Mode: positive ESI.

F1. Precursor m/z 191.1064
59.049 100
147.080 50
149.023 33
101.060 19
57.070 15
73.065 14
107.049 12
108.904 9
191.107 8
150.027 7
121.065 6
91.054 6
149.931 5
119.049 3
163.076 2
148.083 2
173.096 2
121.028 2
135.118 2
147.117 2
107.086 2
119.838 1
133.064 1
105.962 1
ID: Composition C12H15O2+; not identified further. Confidence 0.99. tR 10.2 min.
Peaks:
- 57.070: C4H9+
- 59.049: C3H7O+
- 73.065: C4H9O+
- 91.054: C7H7+
- 101.060: C5H9O2+ (C7H6 lost)
- 107.049: C7H7O+ (C5H8O lost)
- 121.065: C8H9O+ (C4H6O lost)
- 147.080: C10H11O+ (C2H4O lost)
- 191.107: C12H15O2+ (precursor)

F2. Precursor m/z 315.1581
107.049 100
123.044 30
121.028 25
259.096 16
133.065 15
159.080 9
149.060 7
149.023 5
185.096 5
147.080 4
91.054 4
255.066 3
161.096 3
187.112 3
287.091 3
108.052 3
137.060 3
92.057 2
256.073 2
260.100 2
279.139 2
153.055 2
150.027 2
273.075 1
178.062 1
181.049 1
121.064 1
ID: Composition C19H23O4+; not identified further. Confidence 1.00. tR 10.2 min.
Peaks:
- 107.049: C7H7O+
- 121.028: C7H5O2+
- 123.044: C7H7O2+
- 133.065: C9H9O+
- 149.023: C8H5O3+
- 149.060: C9H9O2+
- 159.080: C11H11O+
- 185.096: C13H13O+
- 259.096: C15H15O4+ (C4H8 lost)

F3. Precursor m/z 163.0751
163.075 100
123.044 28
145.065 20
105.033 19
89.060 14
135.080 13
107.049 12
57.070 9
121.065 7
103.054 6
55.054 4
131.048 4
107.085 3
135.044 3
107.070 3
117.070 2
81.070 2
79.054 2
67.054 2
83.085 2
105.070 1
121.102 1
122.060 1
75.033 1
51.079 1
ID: Composition C10H11O2+; not identified further. Confidence 1.00. tR 10.3 min.
Peaks:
- 55.054: C4H7+
- 67.054: C5H7+ (C5H4O2 lost)
- 79.054: C6H7+ (C4H4O2 lost)
- 81.070: C6H9+ (C4H2O2 lost)
- 103.054: C8H7+ (C2H4O2 lost)
- 105.033: C7H5O+ (C3H6O lost)
- 105.070: C8H9+ (C2H2O2 lost)
- 107.049: C7H7O+ (C3H4O lost)
- 107.085: C8H11+ (C2O2 lost)
- 117.070: C9H9+ (CH2O2 lost)
- 121.065: C8H9O+ (C2H2O lost)
- 123.044: C7H7O2+ (C3H4 lost)
- 131.048: C9H7O+ (CH4O lost)
- 135.044: C8H7O2+ (C2H4 lost)
- 135.080: C9H11O+ (CO lost)
- 145.065: C10H9O+ (H2O lost)
- 163.075: C10H11O2+ (precursor)

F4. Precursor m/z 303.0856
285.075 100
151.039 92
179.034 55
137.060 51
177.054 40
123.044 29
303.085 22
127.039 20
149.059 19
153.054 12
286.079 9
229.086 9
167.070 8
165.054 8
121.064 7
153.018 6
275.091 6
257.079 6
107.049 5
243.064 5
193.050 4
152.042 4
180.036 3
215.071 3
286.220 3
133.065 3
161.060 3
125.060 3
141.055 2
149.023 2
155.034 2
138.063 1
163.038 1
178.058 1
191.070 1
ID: C16H15O6+; most likely C16H14O6 as [M+H]+. No structure assigned. Confidence 0.98. tR 10.3 min.
Peaks:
- 107.049: C7H7O+
- 121.064: C8H9O+
- 123.044: C7H7O2+
- 127.039: C6H7O3+
- 137.060: C8H9O2+
- 149.059: C9H9O2+
- 151.039: C8H7O3+
- 153.018: C7H5O4+
- 153.054: C8H9O3+
- 165.054: C9H9O3+
- 167.070: C9H11O3+
- 177.054: C10H9O3+
- 179.034: C9H7O4+
- 193.050: C10H9O4+
- 229.086: C14H13O3+ (C2H2O3 lost)
- 243.064: C14H11O4+ (C2H4O2 lost)
- 257.079: C15H13O4+ (CH2O2 lost)
- 275.091: C15H15O5+ (CO lost)
- 285.075: C16H13O5+ (H2O lost)
- 303.085: C16H15O6+ (precursor)
Chance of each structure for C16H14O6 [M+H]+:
- 0.14 ferreirin, COc1ccc(C2COc3cc(O)cc(O)c3C2=O)c(O)c1
- 0.86 other

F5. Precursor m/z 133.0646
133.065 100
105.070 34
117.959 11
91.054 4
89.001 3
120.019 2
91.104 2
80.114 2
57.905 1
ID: Composition C9H9O+; not identified further. Confidence 1.00. tR 10.3 min.
Peaks:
- 91.054: C7H7+ (C2H2O lost)
- 105.070: C8H9+ (CO lost)
- 133.065: C9H9O+ (precursor)

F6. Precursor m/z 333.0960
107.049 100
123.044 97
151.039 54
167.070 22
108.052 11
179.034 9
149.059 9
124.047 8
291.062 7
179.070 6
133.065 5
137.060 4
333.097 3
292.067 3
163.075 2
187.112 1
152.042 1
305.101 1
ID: C17H17O7+; most likely C17H16O7 as [M+H]+. No structure assigned. Confidence 0.93. tR 10.3 min.
Peaks:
- 107.049: C7H7O+
- 123.044: C7H7O2+
- 133.065: C9H9O+
- 137.060: C8H9O2+
- 149.059: C9H9O2+
- 151.039: C8H7O3+
- 167.070: C9H11O3+
- 179.034: C9H7O4+
- 179.070: C10H11O3+
- 333.097: C17H17O7+ (precursor)

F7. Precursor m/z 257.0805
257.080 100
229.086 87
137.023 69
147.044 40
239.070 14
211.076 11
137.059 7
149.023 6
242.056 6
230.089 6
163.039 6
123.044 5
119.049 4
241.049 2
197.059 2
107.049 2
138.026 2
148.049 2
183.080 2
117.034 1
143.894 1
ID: Composition C15H13O4+; not identified further. Confidence 0.99. tR 10.3 min.
Peaks:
- 119.049: C8H7O+
- 123.044: C7H7O2+
- 137.023: C7H5O3+
- 137.059: C8H9O2+
- 147.044: C9H7O2+
- 149.023: C8H5O3+
- 163.039: C9H7O3+ (C6H6O lost)
- 211.076: C14H11O2+ (CH2O2 lost)
- 229.086: C14H13O3+ (CO lost)
- 239.070: C15H11O3+ (H2O lost)
- 257.080: C15H13O4+ (precursor)

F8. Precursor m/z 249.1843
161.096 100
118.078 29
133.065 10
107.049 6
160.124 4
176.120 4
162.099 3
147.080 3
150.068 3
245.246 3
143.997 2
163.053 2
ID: Composition C16H25O2+; not identified further. May be an in-source fragment. Confidence 0.98. tR 10.3 min.
Peaks:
- 107.049: C7H7O+
- 118.078: C9H10+•
- 133.065: C9H9O+
- 161.096: C11H13O+ (C5H12O lost)

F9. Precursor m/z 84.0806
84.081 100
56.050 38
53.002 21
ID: Composition C5H10N+; not identified further. Confidence 1.00. tR 10.3 min.
Peaks:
- 56.050: C3H6N+ (C2H4 lost)
- 84.081: C5H10N+ (precursor)
Chance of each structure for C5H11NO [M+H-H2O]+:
- 0.20 Isovaleramide, CC(C)CC(N)=O
- 0.05 N-Butylformamide, CCCCNC=O
- 0.75 other

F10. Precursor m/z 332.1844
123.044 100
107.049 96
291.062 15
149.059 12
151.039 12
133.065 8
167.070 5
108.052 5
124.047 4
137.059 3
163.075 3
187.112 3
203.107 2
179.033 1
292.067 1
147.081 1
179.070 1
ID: C19H26NO4+; most likely C19H22O4 as [M+NH4]+. No structure assigned. Confidence 0.98. tR 10.3 min.
Peaks:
- 107.049: C7H7O+
- 123.044: C7H7O2+
- 133.065: C9H9O+
- 149.059: C9H9O2+
- 151.039: C8H7O3+
- 167.070: C9H11O3+
Chance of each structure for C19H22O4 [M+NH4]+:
- 0.13 7-(3,4-dihydroxyphenyl)-1-(4-hydroxyphenyl)heptan-3-one, O=C(CCCCc1ccc(O)c(O)c1)CCc1ccc(O)cc1
- 0.11 Oc1ccc(C=CCCC(O)CCc2ccc(O)c(O)c2)cc1
- 0.76 other

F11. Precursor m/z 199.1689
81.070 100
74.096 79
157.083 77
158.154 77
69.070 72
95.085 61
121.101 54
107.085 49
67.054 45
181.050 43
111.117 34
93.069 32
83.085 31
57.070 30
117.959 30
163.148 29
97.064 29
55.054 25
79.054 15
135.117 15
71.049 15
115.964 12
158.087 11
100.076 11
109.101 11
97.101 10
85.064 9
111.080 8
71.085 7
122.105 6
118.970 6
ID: C12H23O2+; most likely C12H22O2 as [M+H]+. No structure assigned. Confidence 0.92. tR 10.4 min.
Peaks:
- 55.054: C4H7+
- 57.070: C4H9+
- 67.054: C5H7+
- 69.070: C5H9+
- 71.049: C4H7O+
- 71.085: C5H11+
- 79.054: C6H7+
- 81.070: C6H9+
- 83.085: C6H11+
- 85.064: C5H9O+
- 93.069: C7H9+
- 95.085: C7H11+
- 97.064: C6H9O+
- 97.101: C7H13+
- 107.085: C8H11+ (C4H12O2 lost)
- 109.101: C8H13+ (C4H10O2 lost)
- 111.080: C7H11O+ (C5H12O lost)
- 111.117: C8H15+ (C4H8O2 lost)
- 121.101: C9H13+ (C3H10O2 lost)
- 135.117: C10H15+ (C2H8O2 lost)
- 163.148: C12H19+ (2 H2O lost)

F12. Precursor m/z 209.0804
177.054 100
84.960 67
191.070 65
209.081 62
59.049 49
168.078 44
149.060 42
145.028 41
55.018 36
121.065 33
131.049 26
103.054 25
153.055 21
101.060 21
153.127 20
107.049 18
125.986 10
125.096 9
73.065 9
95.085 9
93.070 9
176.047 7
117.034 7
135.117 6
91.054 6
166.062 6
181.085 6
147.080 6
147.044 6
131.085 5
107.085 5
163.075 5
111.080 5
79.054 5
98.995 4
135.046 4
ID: Composition C11H13O4+; not identified further. Confidence 1.00. tR 10.4 min.
Peaks:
- 55.018: C3H3O+
- 59.049: C3H7O+
- 73.065: C4H9O+
- 79.054: C6H7+
- 91.054: C7H7+
- 93.070: C7H9+
- 95.085: C7H11+
- 101.060: C5H9O2+
- 103.054: C8H7+
- 107.049: C7H7O+
- 107.085: C8H11+
- 111.080: C7H11O+ (C4H2O3 lost)
- 117.034: C8H5O+ (C3H8O3 lost)
- 121.065: C8H9O+ (C3H4O3 lost)
- 125.096: C8H13O+ (C3O3 lost)
- 131.049: C9H7O+ (C2H6O3 lost)
- 131.085: C10H11+ (CH2O4 lost)
- 145.028: C9H5O2+ (C2H8O2 lost)
- 147.044: C9H7O2+ (C2H6O2 lost)
- 147.080: C10H11O+ (CH2O3 lost)
- 149.060: C9H9O2+ (C2H4O2 lost)
- 153.055: C8H9O3+ (C3H4O lost)
- 163.075: C10H11O2+ (CH2O2 lost)
- 168.078: C9H12O3+•
- 177.054: C10H9O3+ (CH4O lost)
- 181.085: C10H13O3+ (CO lost)
- 191.070: C11H11O3+ (H2O lost)
- 209.081: C11H13O4+ (precursor)
Chance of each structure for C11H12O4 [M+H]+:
- 0.19 Sinapaldehyde, COc1cc(C=CC=O)cc(OC)c1O
- 0.06 Methyl ferulate, COC(=O)C=Cc1ccc(O)c(OC)c1
- 0.75 other

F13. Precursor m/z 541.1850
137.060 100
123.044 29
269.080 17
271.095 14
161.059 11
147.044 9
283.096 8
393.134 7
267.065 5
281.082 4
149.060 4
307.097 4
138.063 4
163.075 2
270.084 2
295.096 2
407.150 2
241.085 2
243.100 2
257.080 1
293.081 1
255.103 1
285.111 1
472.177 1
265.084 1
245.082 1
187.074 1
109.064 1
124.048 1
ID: C32H29O8+; most likely C32H28O8 as [M+H]+. No structure assigned. Confidence 0.97. tR 10.4 min.
Peaks:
- 123.044: C7H7O2+
- 137.060: C8H9O2+
- 147.044: C9H7O2+
- 161.059: C10H9O2+
- 267.065: C16H11O4+
- 269.080: C16H13O4+
- 271.095: C16H15O4+
- 281.082: C17H13O4+
- 283.096: C17H15O4+
- 393.134: C23H21O6+

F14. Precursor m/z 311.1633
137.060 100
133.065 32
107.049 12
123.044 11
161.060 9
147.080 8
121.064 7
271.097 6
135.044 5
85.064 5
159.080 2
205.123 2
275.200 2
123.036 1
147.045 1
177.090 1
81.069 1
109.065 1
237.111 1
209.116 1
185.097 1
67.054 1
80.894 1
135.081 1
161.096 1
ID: Composition C20H23O3+; not identified further. Confidence 0.99. tR 10.4 min.
Peaks:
- 85.064: C5H9O+
- 107.049: C7H7O+
- 121.064: C8H9O+
- 123.044: C7H7O2+
- 133.065: C9H9O+
- 135.044: C8H7O2+
- 137.060: C8H9O2+
- 147.080: C10H11O+
- 161.060: C10H9O2+

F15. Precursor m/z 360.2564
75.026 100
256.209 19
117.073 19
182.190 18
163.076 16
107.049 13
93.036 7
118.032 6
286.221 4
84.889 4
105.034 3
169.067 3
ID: Tentative composition C19H38NO3S+. Another ion of the same compound would help confirm this. Confidence 0.78. tR 10.4 min.
Peaks:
- 75.026: C3H7S+
- 93.036: C3H9OS+
- 107.049: C7H7O+
- 117.073: C6H13S+
- 118.032: C4H8NOS+
- 163.076: C10H11O2+
- 182.190: C12H24N+
- 256.209: C15H30NS+

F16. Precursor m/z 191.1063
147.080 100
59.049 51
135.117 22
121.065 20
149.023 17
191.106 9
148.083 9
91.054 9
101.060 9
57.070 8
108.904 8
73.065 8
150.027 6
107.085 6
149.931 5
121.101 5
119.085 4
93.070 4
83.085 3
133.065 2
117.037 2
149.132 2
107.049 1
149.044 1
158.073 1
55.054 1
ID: Composition C12H15O2+; not identified further. Confidence 0.94. tR 10.5 min.
Peaks:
- 57.070: C4H9+
- 59.049: C3H7O+
- 73.065: C4H9O+
- 91.054: C7H7+
- 101.060: C5H9O2+ (C7H6 lost)
- 107.085: C8H11+ (C4H4O2 lost)
- 119.085: C9H11+ (C3H4O2 lost)
- 121.065: C8H9O+ (C4H6O lost)
- 121.101: C9H13+ (C3H2O2 lost)
- 135.117: C10H15+ (C2O2 lost)
- 147.080: C10H11O+ (C2H4O lost)
- 191.106: C12H15O2+ (precursor)

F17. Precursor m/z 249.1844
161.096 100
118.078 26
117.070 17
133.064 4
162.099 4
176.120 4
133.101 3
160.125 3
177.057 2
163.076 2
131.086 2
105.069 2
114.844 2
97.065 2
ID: Composition C16H25O2+; not identified further. May be an in-source fragment. Confidence 0.98. tR 10.5 min.
Peaks:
- 117.070: C9H9+
- 118.078: C9H10+•
- 133.064: C9H9O+
- 161.096: C11H13O+ (C5H12O lost)

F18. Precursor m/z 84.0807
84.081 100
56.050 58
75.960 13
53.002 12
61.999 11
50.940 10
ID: C5H10N+; most likely C5H9N as [M+H]+. No structure assigned. Confidence 0.93. tR 10.5 min.
Peaks:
- 56.050: C3H6N+ (C2H4 lost)
- 84.081: C5H10N+ (precursor)
Chance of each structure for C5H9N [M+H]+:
- 0.18 Pentanenitrile, CCCCC#N
- 0.07 2-Methylbutyronitrile, CCC(C)C#N
- 0.05 1-methyl-1-azaspiro[2.2]pentane, CN1CC12CC2
- 0.70 other

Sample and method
Listed for the study as a whole: Aspergillaceae sp., Meruliaceae sp.
Mass spectrometer: Q Exactive Plus
Preparation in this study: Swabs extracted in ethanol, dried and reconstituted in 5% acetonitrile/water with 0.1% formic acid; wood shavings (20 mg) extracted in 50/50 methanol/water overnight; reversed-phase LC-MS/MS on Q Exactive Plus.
Extract: 50/50 methanol/water
Material: unwetted wood shavings
Project: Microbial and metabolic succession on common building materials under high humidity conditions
